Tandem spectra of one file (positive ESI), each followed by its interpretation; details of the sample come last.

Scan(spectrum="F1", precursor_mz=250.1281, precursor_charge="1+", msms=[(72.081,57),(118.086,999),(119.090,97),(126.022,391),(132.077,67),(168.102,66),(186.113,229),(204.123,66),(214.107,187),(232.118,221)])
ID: Ion C10H20NO6+, likely [M+H]+ of C10H19NO6; structure open. Likely class: Carboxylic acids and derivatives. Estimated probability 0.97. Elutes at 0.3 min.
Possible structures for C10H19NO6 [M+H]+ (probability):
11% CC(C)C(NCC(=O)C(O)C(O)CO)C(=O)O
8% CC(C)C(NC(=O)CC(O)C(O)CO)C(=O)O (in silico)
4% CC(C)C(NC(=O)C(O)CC(O)CO)C(=O)O (in silico)
77% none of these
Peak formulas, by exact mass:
m/z 232.118 C10H18NO5+ (H2O lost)
m/z 214.107 C10H16NO4+ (2 H2O lost)
m/z 204.123 C9H18NO4+ (CH2O2 lost)
m/z 186.113 C9H16NO3+ (CH2O2 + H2O lost)
m/z 168.102 C9H14NO2+ (CH6O4 lost)
m/z 118.086 C5H12NO2+ (C5H8O4 lost)
m/z 72.081 C4H10N+ (C6H10O6 lost)

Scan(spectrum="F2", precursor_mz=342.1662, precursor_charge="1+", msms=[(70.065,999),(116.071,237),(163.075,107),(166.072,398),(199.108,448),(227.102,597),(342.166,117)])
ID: Ion C15H24N3O6+, likely [M+H]+ of C15H23N3O6; structure open. Estimated probability 0.99. Elutes at 0.4 min.
Possible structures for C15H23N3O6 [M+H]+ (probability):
8% Pro-Glu-Pro, O=C(O)CCC(NC(=O)C1CCCN1)C(=O)N1CCCC1C(=O)O
8% Glu-Pro-Pro, NC(CCC(=O)O)C(=O)N1CCCC1C(=O)N1CCCC1C(=O)O
84% none of these
Peak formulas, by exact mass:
m/z 342.166 C15H24N3O6+ precursor
m/z 227.102 C10H15N2O4+ (C5H9NO2 lost)
m/z 199.108 C9H15N2O3+ (C6H9NO3 lost)
m/z 163.075 C10H11O2+ (C5H13N3O4 lost)
m/z 116.071 C5H10NO2+
m/z 70.065 C4H8N+

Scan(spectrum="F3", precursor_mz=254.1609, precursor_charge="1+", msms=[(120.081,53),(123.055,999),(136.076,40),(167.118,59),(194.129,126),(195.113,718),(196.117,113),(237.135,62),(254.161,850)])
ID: The ion is C11H20N5O2+. Estimated probability 0.99. Elutes at 0.4 min.
Peak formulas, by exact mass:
m/z 254.161 C11H20N5O2+ precursor
m/z 237.135 C11H17N4O2+ (NH3 lost)
m/z 195.113 C10H15N2O2+ (CH5N3 lost)
m/z 194.129 C10H16N3O+ (CH4N2O lost)
m/z 167.118 C9H15N2O+ (C2H5N3O lost)
m/z 136.076 C8H10NO+ (C3H10N4O lost)
m/z 123.055 C6H7N2O+ (C5H13N3O lost)
m/z 120.081 C8H10N+ (C3H10N4O2 lost)

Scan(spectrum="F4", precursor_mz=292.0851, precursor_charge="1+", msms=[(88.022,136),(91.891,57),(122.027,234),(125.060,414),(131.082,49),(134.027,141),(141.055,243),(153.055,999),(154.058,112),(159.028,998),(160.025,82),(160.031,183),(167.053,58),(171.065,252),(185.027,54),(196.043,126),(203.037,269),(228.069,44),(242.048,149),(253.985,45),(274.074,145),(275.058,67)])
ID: Ion C11H18NO6S+, likely [M+H]+ of C11H17NO6S; structure open. Likely class: Carboxylic acids and derivatives. Estimated probability 0.95. Elutes at 0.6 min.
Peak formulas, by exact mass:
m/z 275.058 C11H15O6S+ (NH3 lost)
m/z 274.074 C11H16NO5S+ (H2O lost)
m/z 242.048 C10H12NO4S+ (CH6O2 lost)
m/z 228.069 C10H14NO3S+ (CH2O2 + H2O lost)
m/z 203.037 C8H11O4S+ (C3H7NO2 lost)
m/z 196.043 C9H10NO2S+ (C2H8O4 lost)
m/z 185.027 C8H9O3S+ (C3H9NO3 lost)
m/z 171.065 C8H11O4+ (C3H7NO2S lost)
m/z 167.053 C9H11OS+ (C2H7NO5 lost)
m/z 153.055 C8H9O3+ (C3H9NO3S lost)
m/z 141.055 C7H9O3+ (C4H9NO3S lost)
m/z 134.027 C4H8NO2S+ (C7H10O4 lost)
m/z 125.060 C7H9O2+ (C4H9NO4S lost)
m/z 122.027 C3H8NO2S+ (C8H10O4 lost)
m/z 88.022 C3H6NS+

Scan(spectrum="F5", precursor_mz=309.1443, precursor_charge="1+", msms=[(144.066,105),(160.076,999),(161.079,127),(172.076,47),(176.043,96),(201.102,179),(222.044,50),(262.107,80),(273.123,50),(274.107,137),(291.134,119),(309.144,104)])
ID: Ion C15H21N2O5+, likely [M+H]+ of C15H20N2O5; structure open. Estimated probability 0.88. Elutes at 0.5 min.
Peak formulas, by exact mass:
m/z 309.144 C15H21N2O5+ precursor
m/z 291.134 C15H19N2O4+ (H2O lost)
m/z 274.107 C15H16NO4+ (H2O + NH3 lost)
m/z 273.123 C15H17N2O3+ (2 H2O lost)
m/z 262.107 C14H16NO4+ (CH5NO lost)
m/z 201.102 C12H13N2O+ (C3H8O4 lost)
m/z 172.076 C11H10NO+ (C4H11NO4 lost)
m/z 160.076 C10H10NO+ (C5H11NO4 lost)
m/z 144.066 C6H10NO3+ (C9H11NO2 lost)

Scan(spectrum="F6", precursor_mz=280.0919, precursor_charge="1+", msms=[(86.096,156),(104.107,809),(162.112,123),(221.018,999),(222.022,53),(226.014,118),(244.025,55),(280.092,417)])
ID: Glycero-3-phosphocholine, C[N+](C)(C)CCOP(=O)([O-])OCC(O)CO; C8H20NO6P, [M+Na]+. No standard was run. Estimated probability 0.95. Elutes at 0.2 min.
Possible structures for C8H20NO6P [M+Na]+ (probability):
95% Glycero-3-phosphocholine, C[N+](C)(C)CCOP(=O)([O-])OCC(O)CO
5% none of these
Peak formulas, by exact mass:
m/z 280.092 C8H20NNaO6P+ precursor
m/z 221.018 C5H11NaO6P+ from *CCOP(=O)([O-])OCC(O)CO
m/z 162.112 C7H16NO3+ (CH4NaO3P lost)
m/z 104.107 C5H14NO+ choline
m/z 86.096 C5H12N+ (C3H8NaO6P lost)

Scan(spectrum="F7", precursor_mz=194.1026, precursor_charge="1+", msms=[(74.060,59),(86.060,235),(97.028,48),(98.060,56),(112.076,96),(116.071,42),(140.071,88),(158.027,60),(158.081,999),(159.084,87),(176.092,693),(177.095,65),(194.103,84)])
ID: Level 3: related to the [M+H]+ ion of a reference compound, CC(CO)NC(C=O)C(O)C(O)C(O)CO, with -C2H4O (-44.0262 Da). So [M+H]+ of C7H15NO5. The formula is firmer than the structure. Elutes at 0.3 min.
Peak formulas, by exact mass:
m/z 194.103 C7H16NO5+ precursor
m/z 176.092 C7H14NO4+ (H2O lost)
m/z 158.081 C7H12NO3+ (2 H2O lost)
m/z 140.071 C7H10NO2+ (3 H2O lost)
m/z 116.071 C5H10NO2+ (C2H6O3 lost)
m/z 112.076 C6H10NO+ (CH6O4 lost)
m/z 98.060 C5H8NO+ (C2H8O4 lost)
m/z 97.028 C5H5O2+ (C2H11NO3 lost)
m/z 86.060 C4H8NO+ (C3H8O4 lost)
m/z 74.060 C3H8NO+ (C4H8O4 lost)

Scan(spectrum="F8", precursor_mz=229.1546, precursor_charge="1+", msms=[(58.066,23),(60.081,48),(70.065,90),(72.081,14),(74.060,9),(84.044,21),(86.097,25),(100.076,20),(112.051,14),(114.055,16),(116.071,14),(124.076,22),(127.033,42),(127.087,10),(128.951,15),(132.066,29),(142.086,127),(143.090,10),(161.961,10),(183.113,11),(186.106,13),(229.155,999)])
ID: The ion is C11H21N2O3+. Likely class: Carboxylic acids and derivatives. Estimated probability 1.00. Elutes at 0.3 min.
Possible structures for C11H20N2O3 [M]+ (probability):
27% Tmap, CC(C(=O)N1CCCC1C(=O)[O-])[N+](C)(C)C
73% none of these
Peak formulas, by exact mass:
m/z 229.155 C11H21N2O3+ precursor
m/z 183.113 C9H15N2O2+ (C2H6O lost)
m/z 142.086 C7H12NO2+ (C4H9NO lost)
m/z 132.066 C5H10NO3+ (C6H11N lost)
m/z 127.087 C6H11N2O+ (C5H10O2 lost)
m/z 124.076 C7H10NO+ (C4H11NO2 lost)
m/z 116.071 C5H10NO2+ (C6H11NO lost)
m/z 114.055 C5H8NO2+ (C6H13NO lost)
m/z 100.076 C5H10NO+ (C6H11NO2 lost)
m/z 86.097 C5H12N+ (C6H9NO3 lost)
m/z 84.044 C4H6NO+ (C7H15NO2 lost)
m/z 74.060 C3H8NO+ (C8H13NO2 lost)
m/z 72.081 C4H10N+ (C7H11NO3 lost)
m/z 70.065 C4H8N+ (C7H13NO3 lost)
m/z 60.081 C3H10N+ (C8H11NO3 lost)
m/z 58.066 C3H8N+ (C8H13NO3 lost)

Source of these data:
Organism or sample type: Mus sp.
Acquired on: Q Exactive
Material: small intestine lumen contents
Data set: Mice GI lumen contents
